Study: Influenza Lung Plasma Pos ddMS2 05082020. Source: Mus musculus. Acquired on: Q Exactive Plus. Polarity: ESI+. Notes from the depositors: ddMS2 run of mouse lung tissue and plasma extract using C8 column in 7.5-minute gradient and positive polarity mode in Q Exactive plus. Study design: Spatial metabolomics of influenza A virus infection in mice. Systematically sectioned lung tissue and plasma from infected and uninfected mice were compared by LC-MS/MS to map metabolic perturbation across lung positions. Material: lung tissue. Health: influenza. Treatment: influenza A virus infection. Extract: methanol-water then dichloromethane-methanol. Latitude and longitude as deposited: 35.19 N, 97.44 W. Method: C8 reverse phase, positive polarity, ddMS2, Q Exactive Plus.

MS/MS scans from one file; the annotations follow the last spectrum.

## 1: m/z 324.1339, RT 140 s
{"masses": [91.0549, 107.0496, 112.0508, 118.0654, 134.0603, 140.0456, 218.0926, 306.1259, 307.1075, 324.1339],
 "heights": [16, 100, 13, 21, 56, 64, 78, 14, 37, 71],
 "ion": ["C7H7+", "C7H7O+", "C4H6N3O+", "C8H8N+", "C8H8NO+", "C5H6N3O2+", "C11H12N3O2+", "C18H16N3O2+ (loss of H2O)", "", "precursor"]}
## 2: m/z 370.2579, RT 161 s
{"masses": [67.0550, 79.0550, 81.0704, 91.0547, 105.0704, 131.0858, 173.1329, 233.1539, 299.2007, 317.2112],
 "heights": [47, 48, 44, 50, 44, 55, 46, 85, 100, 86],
 "ion": ["C5H7+", "C6H7+", "C6H9+", "C7H7+", "C8H9+", "C10H11+", "C13H17+", "", "C20H27O2+ (loss of H9NO3)", "C20H29O3+ (loss of 2 H2O + NH3)"]}
## 3: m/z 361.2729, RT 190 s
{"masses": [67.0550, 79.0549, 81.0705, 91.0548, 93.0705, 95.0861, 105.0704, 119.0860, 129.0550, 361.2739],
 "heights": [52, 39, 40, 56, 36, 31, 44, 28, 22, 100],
 "ion": ["C5H7+", "C6H7+", "C6H9+", "C7H7+", "C7H9+", "C7H11+", "C8H9+", "C9H11+", "C6H9O3+", "precursor"]}
## 4: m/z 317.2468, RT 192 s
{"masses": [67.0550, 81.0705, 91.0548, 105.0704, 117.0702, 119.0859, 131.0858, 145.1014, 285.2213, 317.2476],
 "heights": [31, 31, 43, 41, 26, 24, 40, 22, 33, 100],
 "ion": ["C5H7+", "C6H9+", "C7H7+", "C8H9+", "C9H9+", "C9H11+", "C10H11+", "C11H13+", "C20H29O+ (loss of CH4O)", "precursor"]}
## 5: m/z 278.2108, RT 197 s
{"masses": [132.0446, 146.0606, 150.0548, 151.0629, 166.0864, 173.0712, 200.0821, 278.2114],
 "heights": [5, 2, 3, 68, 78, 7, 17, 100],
 "ion": ["", "", "C8H8NO2+", "C8H9NO2+•", "C9H12NO2+", "", "", "precursor"]}
## 6: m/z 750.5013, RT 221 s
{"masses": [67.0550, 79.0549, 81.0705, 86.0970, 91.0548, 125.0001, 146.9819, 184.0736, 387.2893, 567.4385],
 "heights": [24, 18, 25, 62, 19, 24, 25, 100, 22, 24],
 "ion": ["C5H7+", "C6H7+", "C6H9+", "C5H12N+", "C7H7+", "", "C2H5NaO4P+", "", "", ""]}
## 7: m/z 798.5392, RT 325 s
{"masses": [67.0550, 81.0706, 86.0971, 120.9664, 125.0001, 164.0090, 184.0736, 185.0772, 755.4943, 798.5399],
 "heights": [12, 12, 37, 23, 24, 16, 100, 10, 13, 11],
 "ion": ["C5H7+", "C6H9+", "C5H12N+", "", "", "C2H8NNaO4P+", "", "", "", "precursor"]}

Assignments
1 (324.1339): Tentative composition C18H18N3O3+.
2 (370.2579): The ion is C20H36NO5+. (p = 1.00)
3 (361.2729): The ion is C23H37O3+. (p = 1.00)
4 (317.2468): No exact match. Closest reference: FA 20:4;O ([M+H-H2O]+ 303.2319), shifted by +14.0157 (+CH2). That gives C21H33O2+. Likely change: one more CH2 (methylated form or homolog). The scaffold is a hypothesis.
5 (278.2108): Level 2: 2-Ethylhexyl 4-(dimethylamino)benzoate | C17H27NO2 | [M+H]+ | CCCCC(CC)COC(=O)c1ccc(N(C)C)cc1 The isomer Terbucarb (CNC(=O)Oc1c(C(C)(C)C)cc(C)cc1C(C)(C)C) fits about as well.
6 (750.5013): The ion is C40H74NNaO8P+. Class: Glycerophospholipids. This ion alone may not settle the call.
7 (798.5392): The ion is C45H78NNaO7P+. Class: Glycerophospholipids. This ion alone may not settle the call.
